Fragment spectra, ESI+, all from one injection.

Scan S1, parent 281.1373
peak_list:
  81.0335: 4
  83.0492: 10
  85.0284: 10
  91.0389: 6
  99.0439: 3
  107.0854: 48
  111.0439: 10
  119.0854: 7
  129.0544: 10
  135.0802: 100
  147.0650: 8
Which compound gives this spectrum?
Composition C15H21O5+; not identified further. (p = 0.99). tR 268 s.
Candidates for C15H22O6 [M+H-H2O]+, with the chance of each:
- Cc1ccc(C2OC(CO)C(O)C(C(O)CO)O2)cc1C 9%
- Cc1ccc(C2OCC(O)C(C(O)C(O)CO)O2)c(C)c1 5%
- none of these 86%

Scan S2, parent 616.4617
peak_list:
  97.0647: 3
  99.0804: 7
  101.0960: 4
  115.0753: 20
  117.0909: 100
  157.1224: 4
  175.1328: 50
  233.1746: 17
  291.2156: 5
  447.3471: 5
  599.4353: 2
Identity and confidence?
[M+NH4]+ of C30H62O11: PPG (10), CC(O)COC(C)COC(C)COC(C)COC(C)COC(C)COC(C)COC(C)COC(C)COC(C)CO, or an isomer much like it. (p = 0.95). tR 257 s.
Candidates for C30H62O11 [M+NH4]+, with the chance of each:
- PPG (10), CC(O)COC(C)COC(C)COC(C)COC(C)COC(C)COC(C)COC(C)COC(C)COC(C)CO 48%
- CC(O)COC(C)COC(C)COC(C)COC(C)COCC(C)OCC(C)OCC(C)OCC(C)OCC(C)O 10%
- none of these 42%

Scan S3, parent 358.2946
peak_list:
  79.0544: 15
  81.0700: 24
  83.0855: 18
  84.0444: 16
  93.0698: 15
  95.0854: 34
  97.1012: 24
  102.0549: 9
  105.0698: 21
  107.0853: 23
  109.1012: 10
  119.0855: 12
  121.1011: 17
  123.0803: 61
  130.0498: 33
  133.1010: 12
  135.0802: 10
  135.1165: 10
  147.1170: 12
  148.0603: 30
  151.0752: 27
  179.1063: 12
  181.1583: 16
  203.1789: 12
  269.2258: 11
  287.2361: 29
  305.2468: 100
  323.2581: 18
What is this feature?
Composition C20H40NO4+; not identified further. (p = 0.96). tR 302 s.

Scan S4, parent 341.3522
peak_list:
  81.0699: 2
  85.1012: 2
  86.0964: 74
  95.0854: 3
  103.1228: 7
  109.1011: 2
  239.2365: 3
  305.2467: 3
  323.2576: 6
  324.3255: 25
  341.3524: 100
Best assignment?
Ion C21H45N2O+, likely [M+H]+ of C21H44N2O; structure open. Likely class: Fatty Acyls. (p = 0.98). tR 303 s.
Candidates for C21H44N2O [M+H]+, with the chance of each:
- N-(5-aminopentyl)hexadecanamide, CCCCCCCCCCCCCCCC(=O)NCCCCCN (in silico) 11%
- none of these 89%

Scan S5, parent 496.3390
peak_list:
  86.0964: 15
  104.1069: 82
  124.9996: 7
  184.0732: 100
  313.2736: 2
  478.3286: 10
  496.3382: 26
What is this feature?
lysophosphatidylcholine; LPC 16:0; C24H50NO7P; [M+H]+. The spectrum gives chain length, not branching or attachment site. tR 302 s.

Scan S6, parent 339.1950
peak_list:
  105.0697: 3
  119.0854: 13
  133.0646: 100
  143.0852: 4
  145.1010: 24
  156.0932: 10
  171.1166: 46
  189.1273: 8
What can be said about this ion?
Composition C22H27O3+; not identified further. (p = 1.00). tR 278 s.

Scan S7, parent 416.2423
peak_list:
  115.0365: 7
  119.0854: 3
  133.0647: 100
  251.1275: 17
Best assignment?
Ion C24H34NO5+, likely [M+NH4]+ of C24H30O5; structure open. (p = 0.92). tR 307 s.

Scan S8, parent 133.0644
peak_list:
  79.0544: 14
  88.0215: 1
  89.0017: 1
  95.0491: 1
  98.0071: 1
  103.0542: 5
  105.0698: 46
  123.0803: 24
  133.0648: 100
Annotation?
Composition C9H9O+; not identified further. (p = 1.00). tR 286 s.

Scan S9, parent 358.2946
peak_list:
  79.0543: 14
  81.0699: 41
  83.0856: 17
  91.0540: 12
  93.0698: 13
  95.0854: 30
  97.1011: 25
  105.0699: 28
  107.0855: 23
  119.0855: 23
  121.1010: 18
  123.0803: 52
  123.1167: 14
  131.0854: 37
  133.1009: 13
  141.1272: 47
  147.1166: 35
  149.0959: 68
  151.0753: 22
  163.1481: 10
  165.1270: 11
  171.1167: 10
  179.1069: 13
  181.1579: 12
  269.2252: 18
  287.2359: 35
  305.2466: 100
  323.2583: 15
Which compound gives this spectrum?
Composition C20H40NO4+; not identified further. (p = 0.96). tR 280 s.

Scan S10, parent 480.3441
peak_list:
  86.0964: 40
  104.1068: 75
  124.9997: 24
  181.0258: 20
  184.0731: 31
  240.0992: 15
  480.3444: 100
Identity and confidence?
Composition C24H51NO6P+; not identified further. (p = 1.00). tR 313 s.

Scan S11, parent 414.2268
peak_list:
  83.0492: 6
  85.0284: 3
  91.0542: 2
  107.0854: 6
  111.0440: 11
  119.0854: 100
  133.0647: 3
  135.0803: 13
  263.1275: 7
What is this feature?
Composition C24H32NO5+; not identified further. (p = 0.96). tR 317 s.

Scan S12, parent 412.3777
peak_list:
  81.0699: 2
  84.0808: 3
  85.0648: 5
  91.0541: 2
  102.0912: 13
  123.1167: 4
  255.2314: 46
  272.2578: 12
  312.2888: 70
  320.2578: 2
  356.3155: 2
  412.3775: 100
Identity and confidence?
Ion C25H50NO3+, likely [M+H]+ of C25H49NO3; structure open. Likely class: Fatty Acyls. (p = 0.90). tR 309 s.
Candidates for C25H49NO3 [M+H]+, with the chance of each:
- CCCCCCCCCCCCCC(=O)OCCN1C(C)(C)CC(O)CC1(C)C (in silico) 18%
- none of these 82%

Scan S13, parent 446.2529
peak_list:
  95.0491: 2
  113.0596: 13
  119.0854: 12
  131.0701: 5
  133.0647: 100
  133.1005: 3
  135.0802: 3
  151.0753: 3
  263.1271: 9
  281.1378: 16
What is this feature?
Ion C25H36NO6+, likely [M+NH4]+ of C25H32O6; structure open. (p = 0.93). tR 286 s.
Candidates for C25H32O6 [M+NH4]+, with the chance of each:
- Cc1ccc(C2OC3COC(c4ccc(C(C)C)cc4)OC3C(C(O)CO)O2)cc1C 18%
- Cc1ccc(C2OCC3OC(c4ccc(C(C)C)cc4)OC(C(O)CO)C3O2)cc1C 10%
- Cc1ccc(C2OC(C(O)CO)C3OC(c4ccc(C)c(C)c4)OC(C)C3O2)cc1C 5%
- none of these 67%

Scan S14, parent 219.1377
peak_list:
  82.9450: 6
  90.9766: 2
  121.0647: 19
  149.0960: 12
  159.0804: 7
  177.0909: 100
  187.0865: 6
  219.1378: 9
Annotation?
Composition C14H19O2+; not identified further. (p = 1.00). tR 274 s.

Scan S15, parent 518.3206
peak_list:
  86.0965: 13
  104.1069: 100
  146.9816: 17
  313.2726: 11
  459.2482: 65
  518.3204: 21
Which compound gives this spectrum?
LPC 16:0, C24H50NO7P, [M+Na]+ (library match). The spectrum gives chain length, not branching or attachment site. tR 301 s.

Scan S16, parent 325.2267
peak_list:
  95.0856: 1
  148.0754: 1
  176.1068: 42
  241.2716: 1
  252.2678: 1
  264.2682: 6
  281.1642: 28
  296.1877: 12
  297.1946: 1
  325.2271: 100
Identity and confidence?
Composition C21H29N2O+; not identified further. Likely class: Benzene and substituted derivatives. (p = 1.00). tR 314 s.

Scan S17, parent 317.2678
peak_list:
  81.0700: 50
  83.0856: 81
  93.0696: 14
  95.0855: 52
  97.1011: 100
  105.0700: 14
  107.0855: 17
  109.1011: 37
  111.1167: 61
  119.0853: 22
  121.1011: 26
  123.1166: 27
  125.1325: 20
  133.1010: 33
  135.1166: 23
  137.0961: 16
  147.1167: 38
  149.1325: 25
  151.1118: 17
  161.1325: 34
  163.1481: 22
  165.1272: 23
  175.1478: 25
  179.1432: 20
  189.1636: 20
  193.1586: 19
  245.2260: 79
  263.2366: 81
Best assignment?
Level 3: related to the [M+H]+ ion of 8-hydroxy-8-(3-octyloxiran-2-yl)octanoic acid, CCCCCCCCC1OC1C(O)CCCCCCC(=O)O, with +H2 (+2.0157 Da). (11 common, 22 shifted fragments) Likely C18H36O4, observed as [M+H]+. The formula is firmer than the structure. tR 259 s.

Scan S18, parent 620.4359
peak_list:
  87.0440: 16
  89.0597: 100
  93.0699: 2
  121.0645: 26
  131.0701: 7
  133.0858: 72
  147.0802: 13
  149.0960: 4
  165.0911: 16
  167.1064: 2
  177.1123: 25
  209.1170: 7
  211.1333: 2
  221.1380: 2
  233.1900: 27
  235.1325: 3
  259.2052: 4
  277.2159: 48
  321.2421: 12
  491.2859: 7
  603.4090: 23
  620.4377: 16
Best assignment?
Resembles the [M+NH4]+ spectrum of Nonoxynol-9 (CCCCCCCCCc1ccc(OCCOCCOCCOCCOCCOCCOCCOCCOCCO)cc1, m/z 634.4525); the precursor differs by -CH2. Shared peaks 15, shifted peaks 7. Formula C32H58O10, [M+NH4]+. Likely change: one CH2 fewer (demethylated form or lower homolog). The scaffold is a hypothesis. tR 314 s.

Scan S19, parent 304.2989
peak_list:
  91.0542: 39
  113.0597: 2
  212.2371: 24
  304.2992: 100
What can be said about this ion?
[M]+ of C21H38N: Benzododecinium, CCCCCCCCCCCC[N+](C)(C)Cc1ccccc1, or an isomer much like it. (p = 0.97). tR 300 s.
Candidates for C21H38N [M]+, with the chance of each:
- Benzododecinium, CCCCCCCCCCCC[N+](C)(C)Cc1ccccc1 97%
- none of these 3%

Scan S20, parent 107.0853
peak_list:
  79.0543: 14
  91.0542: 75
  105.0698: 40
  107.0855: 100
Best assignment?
Composition C8H11+; not identified further. (p = 1.00). tR 268 s.

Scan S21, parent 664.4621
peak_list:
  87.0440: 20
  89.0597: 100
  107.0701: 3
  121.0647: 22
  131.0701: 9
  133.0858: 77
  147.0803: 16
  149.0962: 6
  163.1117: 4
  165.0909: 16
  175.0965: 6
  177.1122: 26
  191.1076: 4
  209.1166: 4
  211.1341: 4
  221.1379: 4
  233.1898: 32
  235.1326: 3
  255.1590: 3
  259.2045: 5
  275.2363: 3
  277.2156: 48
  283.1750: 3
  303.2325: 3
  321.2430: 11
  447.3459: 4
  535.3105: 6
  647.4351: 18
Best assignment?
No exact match. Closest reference: Nonoxynol-9, CCCCCCCCCc1ccc(OCCOCCOCCOCCOCCOCCOCCOCCOCCO)cc1 ([M+NH4]+ 634.4525), shifted by +30.0106 (+CH2O). 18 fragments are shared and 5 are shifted. That gives C34H62O11 ([M+NH4]+). The link is tentative. tR 313 s.

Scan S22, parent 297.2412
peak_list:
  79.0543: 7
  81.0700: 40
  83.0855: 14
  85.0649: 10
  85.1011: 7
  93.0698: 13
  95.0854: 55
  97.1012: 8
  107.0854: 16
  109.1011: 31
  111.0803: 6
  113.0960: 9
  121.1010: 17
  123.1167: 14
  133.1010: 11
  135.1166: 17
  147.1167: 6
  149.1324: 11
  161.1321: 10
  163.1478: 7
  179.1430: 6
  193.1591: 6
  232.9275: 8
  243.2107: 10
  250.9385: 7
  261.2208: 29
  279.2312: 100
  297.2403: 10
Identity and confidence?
Composition C18H33O3+; not identified further. (p = 1.00). tR 269 s.

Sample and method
Organism or sample type: Homo sapiens
MS platform: Q Exactive
Preparation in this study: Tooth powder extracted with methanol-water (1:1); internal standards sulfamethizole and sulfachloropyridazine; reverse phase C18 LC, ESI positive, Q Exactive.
Material: tooth powder
Method: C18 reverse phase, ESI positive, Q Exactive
Clinical group: no disease reported
Extract: methanol-water (1:1)
Data set: phase2 1000 teeth
